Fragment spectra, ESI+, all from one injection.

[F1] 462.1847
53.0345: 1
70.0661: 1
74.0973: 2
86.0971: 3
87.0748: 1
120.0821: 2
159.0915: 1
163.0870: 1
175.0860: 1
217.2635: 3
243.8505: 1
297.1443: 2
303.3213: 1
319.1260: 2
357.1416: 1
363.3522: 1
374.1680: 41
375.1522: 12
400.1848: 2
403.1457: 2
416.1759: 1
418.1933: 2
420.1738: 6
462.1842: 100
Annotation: No annotation. It comes off at 5.4 min.

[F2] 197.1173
55.0550: 2
57.0705: 2
67.0550: 2
79.0546: 2 [C6H7+]
81.0704: 4 [C6H9+]
83.0496: 2 [C5H7O+]
91.0545: 5 [C7H7+]
93.0702: 16 [C7H9+]
95.0496: 4 [C6H7O+]
95.0860: 4 [C7H11+]
97.0652: 2
105.0702: 8 [C8H9+]
107.0859: 100 [C8H11+]
109.0652: 2 [C7H9O+]
109.1015: 7 [C8H13+]
110.9291: 1
113.0964: 2
119.0494: 1 [C8H7O+]
119.0860: 7 [C9H11+]
119.0941: 1
121.0650: 5 [C8H9O+]
123.0445: 3 [C7H7O2+]
123.0804: 2 [C8H11O+]
123.1169: 3 [C9H15+]
127.0389: 2
133.1013: 62 [C10H13+]
135.0803: 2 [C9H11O+]
135.1169: 47 [C10H15+]
137.0596: 3 [C8H9O2+]
137.0965: 7 [C9H13O+]
143.0860: 2 [C11H11+]
151.1119: 5 [C10H15O+]
161.0961: 36 [C11H13O+]
179.1067: 84 [C11H15O2+]
197.1171: 83 [C11H17O3+ precursor]
Annotation: Neutral formula C11H16O3 ([M+H]+); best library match Loliolide, SMILES CC1(C)CC(O)CC2(C)OC(=O)C=C12. Class: Benzofurans. It comes off at 5.3 min.

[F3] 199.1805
55.0550: 3
69.0706: 4
72.0450: 6 [C3H6NO+]
74.0970: 100 [C4H12N+]
83.0861: 7 [C6H11+]
100.0761: 26 [C5H10NO+]
117.1027: 3
121.1013: 2
140.1073: 10 [C8H14NO+]
143.0862: 3
157.1018: 2
157.1331: 3
194.9435: 9
199.1805: 24 [C11H23N2O+ precursor]
Annotation: Ion C11H23N2O+, likely [M+H]+ of C11H22N2O; structure open. Likely class: Organic carbonic acids and derivatives. Confidence 0.95. It comes off at 5.4 min.
Structure candidates for C11H22N2O [M+H]+, most likely first: 3-cyclohexyl-1,1-diethylurea, CCN(CC)C(=O)NC1CCCCC1, p=0.20 | other, p=0.80

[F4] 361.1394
70.0656: 6 [C4H8N+]
74.0971: 5 [C4H12N+]
85.0288: 3
86.0968: 3
90.0628: 3
109.8557: 3
120.0800: 4
157.8653: 3
178.0860: 5 [C10H12NO2+]
199.0857: 4
199.1232: 9 [C13H15N2+]
200.0943: 11 [C12H12N2O+•]
213.1025: 8 [C13H13N2O+]
227.1175: 17 [C14H15N2O+]
241.0981: 6 [C14H13N2O2+]
255.1131: 41 [C15H15N2O2+]
271.1106: 3
273.1232: 100 [C15H17N2O3+]
283.1080: 37 [C16H15N2O3+]
301.1181: 44 [C16H17N2O4+]
315.1348: 7 [C17H19N2O4+]
333.1457: 9 [C17H21N2O5+]
343.1294: 5 [C18H19N2O5+]
361.1384: 9 [C18H21N2O6+ precursor]
Annotation: Ion C18H21N2O6+, likely [M+H]+ of C18H20N2O6; structure open. Confidence 0.95. It comes off at 5.3 min.
Structure candidates for C18H20N2O6 [M+H]+, most likely first: CC1=C(CCC(=O)O)C(=Cc2[nH]c(C=O)c(C)c2CCC(=O)O)NC1=O (in silico), p=0.09 | Cc1c(-c2[nH]c(C=O)c(CCC(=O)O)c2C)[nH]c(C=O)c1CCC(=O)O (in silico), p=0.03 | Cc1c(C=O)[nH]c(-c2[nH]c(C=O)c(C)c2CCC(=O)O)c1CCC(=O)O (in silico), p=0.03 | other, p=0.85

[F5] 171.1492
55.0549: 10 [C4H7+]
63.0440: 2
69.0704: 2
72.0450: 93 [C3H6NO+]
83.0860: 23 [C6H11+]
89.0714: 100 [C3H9N2O+]
107.0858: 2
143.0854: 4
148.9777: 4
156.0934: 3
171.1493: 90 [C9H19N2O+ precursor]
Annotation: Ion C9H19N2O+, likely [M+H]+ of C9H18N2O; structure open. Confidence 0.90. It comes off at 5.4 min.
Structure candidates for C9H18N2O [M+H]+, most likely first: 3-Cyclohexyl-1,1-dimethylurea, CN(C)C(=O)NC1CCCCC1, p=0.28 | other, p=0.72

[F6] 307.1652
124.0762: 4
126.0916: 4 [C7H12NO+]
136.0758: 19 [C8H10NO+]
138.0914: 44 [C8H12NO+]
152.0706: 17 [C8H10NO2+]
164.0706: 100 [C9H10NO2+]
170.0808: 2
182.0813: 15 [C9H12NO3+]
Annotation: The ion is C16H23N2O4+. Confidence 0.99. It comes off at 5.5 min.

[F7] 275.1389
81.0705: 7 [C6H9+]
94.0655: 8 [C6H8N+]
122.0603: 51 [C7H8NO+]
124.0759: 18 [C7H10NO+]
126.0912: 30 [C7H12NO+]
136.0761: 16 [C8H10NO+]
137.0712: 7 [C7H9N2O+]
138.0552: 5 [C7H8NO2+]
138.0918: 14 [C8H12NO+]
150.0549: 90 [C8H8NO2+]
152.0711: 9 [C8H10NO2+]
154.0863: 55 [C8H12NO2+]
165.0659: 5 [C8H9N2O2+]
201.1024: 13 [C12H13N2O+]
229.1331: 23 [C14H17N2O+]
230.1173: 5 [C14H16NO2+]
231.1127: 11 [C13H15N2O2+]
231.1481: 6
242.1054: 6
246.1015: 5
247.1444: 56 [C14H19N2O2+]
257.1281: 49
258.1124: 7 [C15H16NO3+]
260.1151: 22
275.1390: 100 [C15H19N2O3+ precursor]
Annotation: Ion C15H19N2O3+, likely [M+H]+ of C15H18N2O3; structure open. Confidence 0.82. It comes off at 5.3 min.

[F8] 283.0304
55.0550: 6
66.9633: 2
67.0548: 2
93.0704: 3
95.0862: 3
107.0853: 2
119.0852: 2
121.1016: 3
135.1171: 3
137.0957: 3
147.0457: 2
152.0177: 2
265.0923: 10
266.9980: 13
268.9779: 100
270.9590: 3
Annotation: No annotation. It comes off at 5.3 min.

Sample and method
Source: Nostoc punctiforme PCC 73102
MS platform: Q Exactive HF
Method: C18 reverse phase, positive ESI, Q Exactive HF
Extract: solid-phase extraction of supernatant
Material: culture supernatant (SPE)
Dataset: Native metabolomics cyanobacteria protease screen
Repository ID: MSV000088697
